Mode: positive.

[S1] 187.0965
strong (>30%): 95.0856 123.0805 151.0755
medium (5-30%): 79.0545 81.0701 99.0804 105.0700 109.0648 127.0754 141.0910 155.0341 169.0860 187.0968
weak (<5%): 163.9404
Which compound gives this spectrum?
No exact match. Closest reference: Azelaic acid, O=C(O)CCCCCCCC(=O)O ([M+H]+ 189.1121), shifted by -2.0157 (-H2). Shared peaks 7, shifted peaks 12. Ion C9H15O4+, neutral C9H14O4. The formula is firmer than the structure. Retention time: 88 s.
Peak formulas, by exact mass: 187.0968: C9H15O4+ (precursor); 169.0860: C9H13O3+ (loss of H2O); 151.0755: C9H11O2+ (loss of 2 H2O); 141.0910: C8H13O2+ (loss of CH2O2); 109.0648: C7H9O+ (loss of C2H6O3); 105.0700: C8H9+ (loss of CH6O4); 99.0804: C6H11O+ (loss of C3H4O3); 95.0856: C7H11+ (loss of C2H4O4); 81.0701: C6H9+; 79.0545: C6H7+

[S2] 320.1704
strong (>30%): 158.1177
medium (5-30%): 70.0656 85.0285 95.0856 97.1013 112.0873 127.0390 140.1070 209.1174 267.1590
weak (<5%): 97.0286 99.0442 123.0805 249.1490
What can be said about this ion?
The ion is C14H26NO7+. Estimated probability 1.00. Retention time: 107 s.
Peak formulas, by exact mass: 209.1174: C12H17O3+; 158.1177: C8H16NO2+; 140.1070: C8H14NO+; 127.0390: C6H7O3+; 97.1013: C7H13+; 95.0856: C7H11+; 85.0285: C4H5O2+; 70.0656: C4H8N+

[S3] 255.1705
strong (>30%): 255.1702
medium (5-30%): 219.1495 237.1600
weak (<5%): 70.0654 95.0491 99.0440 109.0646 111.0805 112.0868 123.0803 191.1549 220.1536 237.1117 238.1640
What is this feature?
The ion is C13H23N2O3+. Estimated probability 0.96. Retention time: 110 s.
Peak formulas, by exact mass: 255.1702: C13H23N2O3+ (precursor); 237.1600: C13H21N2O2+ (loss of H2O); 219.1495: C13H19N2O+ (loss of 2 H2O); 191.1549: C12H19N2+ (loss of CH2O2 + H2O); 111.0805: C7H11O+; 109.0646: C7H9O+; 99.0440: C5H7O2+; 95.0491: C6H7O+; 70.0654: C4H8N+

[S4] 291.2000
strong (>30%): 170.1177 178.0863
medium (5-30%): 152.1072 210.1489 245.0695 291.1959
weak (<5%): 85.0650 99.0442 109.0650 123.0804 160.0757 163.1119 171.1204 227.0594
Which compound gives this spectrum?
No annotation. Retention time: 168 s.

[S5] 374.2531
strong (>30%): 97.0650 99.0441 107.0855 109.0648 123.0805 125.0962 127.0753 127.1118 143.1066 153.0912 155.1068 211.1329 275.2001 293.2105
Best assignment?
Likely formula C19H32O6 ([M+NH4]+, ion C19H36NO6+). Estimated probability 0.91. Retention time: 182 s.
Peak formulas, by exact mass: 293.2105: C18H29O3+ (loss of CH7NO3); 275.2001: C18H27O2+ (loss of CH9NO4); 211.1329: C12H19O3+; 155.1068: C9H15O2+; 153.0912: C9H13O2+; 143.1066: C8H15O2+; 127.1118: C8H15O+; 127.0753: C7H11O2+; 109.0648: C7H9O+; 107.0855: C8H11+; 99.0441: C5H7O2+; 97.0650: C6H9O+

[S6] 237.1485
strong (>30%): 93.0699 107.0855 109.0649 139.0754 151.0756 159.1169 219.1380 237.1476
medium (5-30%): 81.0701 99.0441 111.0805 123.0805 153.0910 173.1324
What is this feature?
Level 3: related to the [M+H-H2O]+ ion of 2-(6-hydroxy-6-methyloctyl)-2H-furan-5-one, CCC(C)(O)CCCCCC1C=CC(=O)O1, with +CO (+27.9949 Da). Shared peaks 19, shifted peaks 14. Ion formula C14H21O3+. The scaffold is a hypothesis. Retention time: 182 s.
Peak formulas, by exact mass: 237.1476: C14H21O3+ (precursor); 219.1380: C14H19O2+ (loss of H2O); 173.1324: C13H17+ (loss of CH2O2 + H2O); 153.0910: C9H13O2+ (loss of C5H8O); 151.0756: C9H11O2+ (loss of C5H10O); 139.0754: C8H11O2+ (loss of C6H10O); 111.0805: C7H11O+; 109.0649: C7H9O+; 107.0855: C8H11+; 99.0441: C5H7O2+; 93.0699: C7H9+; 81.0701: C6H9+

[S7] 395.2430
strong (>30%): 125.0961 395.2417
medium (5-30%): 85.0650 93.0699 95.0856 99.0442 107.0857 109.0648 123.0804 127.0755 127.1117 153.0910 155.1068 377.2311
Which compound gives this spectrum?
Tentative composition C22H35O6+. Estimated probability 0.67. Retention time: 193 s.
Peak formulas, by exact mass: 395.2417: C22H35O6+ (precursor); 377.2311: C22H33O5+ (loss of H2O); 155.1068: C9H15O2+; 153.0910: C9H13O2+; 127.1117: C8H15O+; 127.0755: C7H11O2+; 109.0648: C7H9O+; 107.0857: C8H11+; 99.0442: C5H7O2+; 95.0856: C7H11+; 93.0699: C7H9+; 85.0650: C5H9O+

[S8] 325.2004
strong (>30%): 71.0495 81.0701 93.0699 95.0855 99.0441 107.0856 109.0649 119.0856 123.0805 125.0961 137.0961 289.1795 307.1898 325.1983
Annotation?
No confident match or formula. Retention time: 200 s.

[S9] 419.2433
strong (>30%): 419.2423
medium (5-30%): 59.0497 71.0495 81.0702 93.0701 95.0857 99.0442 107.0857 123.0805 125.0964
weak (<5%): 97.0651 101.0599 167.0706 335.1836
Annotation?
Best formula C24H34O6 as [M+H]+; not identified further. Retention time: 217 s.
Peak formulas, by exact mass: 419.2423: C24H35O6+ (precursor); 167.0706: C9H11O3+; 107.0857: C8H11+; 101.0599: C5H9O2+; 99.0442: C5H7O2+; 97.0651: C6H9O+; 95.0857: C7H11+; 93.0701: C7H9+; 81.0702: C6H9+; 71.0495: C4H7O+; 59.0497: C3H7O+

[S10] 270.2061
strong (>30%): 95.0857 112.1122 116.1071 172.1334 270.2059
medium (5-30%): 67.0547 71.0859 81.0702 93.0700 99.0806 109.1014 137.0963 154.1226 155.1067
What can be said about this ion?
The ion is C15H28NO3+. Likely class: Fatty Acyls. Estimated probability 1.00. Retention time: 280 s.
Peak formulas, by exact mass: 270.2059: C15H28NO3+ (precursor); 172.1334: C9H18NO2+ (loss of C6H10O); 155.1067: C9H15O2+; 154.1226: C9H16NO+; 137.0963: C9H13O+; 116.1071: C6H14NO+; 112.1122: C7H14N+; 109.1014: C8H13+; 99.0806: C6H11O+; 95.0857: C7H11+; 93.0700: C7H9+; 81.0702: C6H9+; 71.0859: C5H11+; 67.0547: C5H7+

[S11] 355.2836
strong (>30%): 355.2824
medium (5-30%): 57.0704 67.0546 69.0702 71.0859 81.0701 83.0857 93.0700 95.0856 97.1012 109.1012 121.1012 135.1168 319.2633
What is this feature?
The ion is C21H39O4+. Estimated probability 1.00. Retention time: 330 s.
Ranked candidates for C21H40O5 [M+H-H2O]+: 11-hydroxyhenicosanedioic acid, O=C(O)CCCCCCCCCC(O)CCCCCCCCCC(=O)O, p=0.11; none of these, p=0.89
Peak formulas, by exact mass: 355.2824: C21H39O4+ (precursor); 319.2633: C21H35O2+ (loss of 2 H2O); 135.1168: C10H15+; 109.1012: C8H13+; 97.1012: C7H13+; 95.0856: C7H11+; 93.0700: C7H9+; 83.0857: C6H11+; 81.0701: C6H9+; 71.0859: C5H11+; 69.0702: C5H9+; 67.0546: C5H7+; 57.0704: C4H9+

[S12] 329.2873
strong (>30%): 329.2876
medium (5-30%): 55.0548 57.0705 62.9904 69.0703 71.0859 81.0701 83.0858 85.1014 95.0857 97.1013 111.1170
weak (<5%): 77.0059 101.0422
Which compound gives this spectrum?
Best formula C20H40OS as [M+H]+; not identified further. Retention time: 348 s.
Peak formulas, by exact mass: 329.2876: C20H41OS+ (precursor); 111.1170: C8H15+; 101.0422: C5H9S+; 97.1013: C7H13+; 95.0857: C7H11+; 85.1014: C6H13+; 83.0858: C6H11+; 81.0701: C6H9+; 77.0059: C2H5OS+; 71.0859: C5H11+; 69.0703: C5H9+; 62.9904: CH3OS+; 57.0705: C4H9+; 55.0548: C4H7+

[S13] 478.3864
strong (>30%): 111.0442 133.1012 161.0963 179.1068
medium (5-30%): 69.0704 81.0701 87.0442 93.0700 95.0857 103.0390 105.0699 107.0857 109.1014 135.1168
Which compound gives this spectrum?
Likely formula C29H48O4 ([M+NH4]+, ion C29H52NO4+). Estimated probability 0.97. Retention time: 366 s.
Peak formulas, by exact mass: 179.1068: C11H15O2+; 161.0963: C11H13O+; 135.1168: C10H15+; 111.0442: C6H7O2+; 109.1014: C8H13+; 107.0857: C8H11+; 105.0699: C8H9+; 103.0390: C4H7O3+; 95.0857: C7H11+; 93.0700: C7H9+; 87.0442: C4H7O2+; 81.0701: C6H9+; 69.0704: C5H9+

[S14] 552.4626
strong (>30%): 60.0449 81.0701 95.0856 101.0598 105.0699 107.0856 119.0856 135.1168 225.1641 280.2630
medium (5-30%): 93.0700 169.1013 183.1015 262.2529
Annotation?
Precursor ion composition C33H62NO5+; no structure assigned. Retention time: 379 s.
Peak formulas, by exact mass: 280.2630: C18H34NO+; 262.2529: C18H32N+; 225.1641: C17H21+; 183.1015: C10H15O3+; 169.1013: C13H13+; 135.1168: C10H15+; 119.0856: C9H11+; 107.0856: C8H11+; 105.0699: C8H9+; 101.0598: C5H9O2+; 95.0856: C7H11+; 93.0700: C7H9+; 81.0701: C6H9+

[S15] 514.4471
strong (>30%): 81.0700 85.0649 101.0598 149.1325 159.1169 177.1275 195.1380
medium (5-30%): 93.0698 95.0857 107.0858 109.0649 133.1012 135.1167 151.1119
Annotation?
Formula only (level 4): ion C30H60NO5+; adduct uncertain. Retention time: 383 s.
Peak formulas, by exact mass: 195.1380: C12H19O2+; 177.1275: C12H17O+; 159.1169: C12H15+; 151.1119: C10H15O+; 149.1325: C11H17+; 135.1167: C10H15+; 109.0649: C7H9O+; 107.0858: C8H11+; 101.0598: C5H9O2+; 95.0857: C7H11+; 93.0698: C7H9+; 85.0649: C5H9O+; 81.0700: C6H9+

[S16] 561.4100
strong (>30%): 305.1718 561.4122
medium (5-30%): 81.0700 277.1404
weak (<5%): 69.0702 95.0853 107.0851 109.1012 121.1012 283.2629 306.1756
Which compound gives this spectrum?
Likely formula C32H58O6 ([M+Na]+, ion C32H58NaO6+). Likely class: Fatty Acyls. Estimated probability 0.97. Retention time: 383 s.
Peak formulas, by exact mass: 561.4122: C32H58NaO6+ (precursor); 305.1718: C16H26NaO4+; 277.1404: C14H22NaO4+; 109.1012: C8H13+; 95.0853: C7H11+; 81.0700: C6H9+

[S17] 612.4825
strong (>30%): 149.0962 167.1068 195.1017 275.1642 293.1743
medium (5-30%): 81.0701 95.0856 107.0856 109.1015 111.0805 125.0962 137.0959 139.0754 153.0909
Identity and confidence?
Tentative composition C35H66NO7+. Another ion of the same compound would help confirm this. Estimated probability 0.50. Retention time: 395 s.
Peak formulas, by exact mass: 293.1743: C17H25O4+; 275.1642: C17H23O3+; 195.1017: C11H15O3+; 167.1068: C10H15O2+; 153.0909: C9H13O2+; 149.0962: C10H13O+; 139.0754: C8H11O2+; 137.0959: C9H13O+; 111.0805: C7H11O+; 109.1015: C8H13+; 107.0856: C8H11+; 95.0856: C7H11+; 81.0701: C6H9+

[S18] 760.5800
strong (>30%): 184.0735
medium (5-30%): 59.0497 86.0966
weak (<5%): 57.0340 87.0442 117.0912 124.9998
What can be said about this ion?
The ion is C42H83NO8P+. Likely class: Glycerophospholipids. Estimated probability 0.96. Retention time: 430 s.
Peak formulas, by exact mass: 184.0735: C5H15NO4P+; 124.9998: C2H6O4P+; 87.0442: C4H7O2+; 86.0966: C5H12N+; 59.0497: C3H7O+

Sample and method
Sample origin: Homo sapiens
Mass spectrometer: Q Exactive
Preparation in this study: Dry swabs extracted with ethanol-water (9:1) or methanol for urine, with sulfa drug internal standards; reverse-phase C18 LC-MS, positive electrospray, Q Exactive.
Extract: ethanol-water (9:1)
Clinical group: healthy
Method: C18 positive ESI, Q Exactive
Material: anal region
Title: Amerindians UrbanizationGradient
Tags: feces, urine, skin, urban
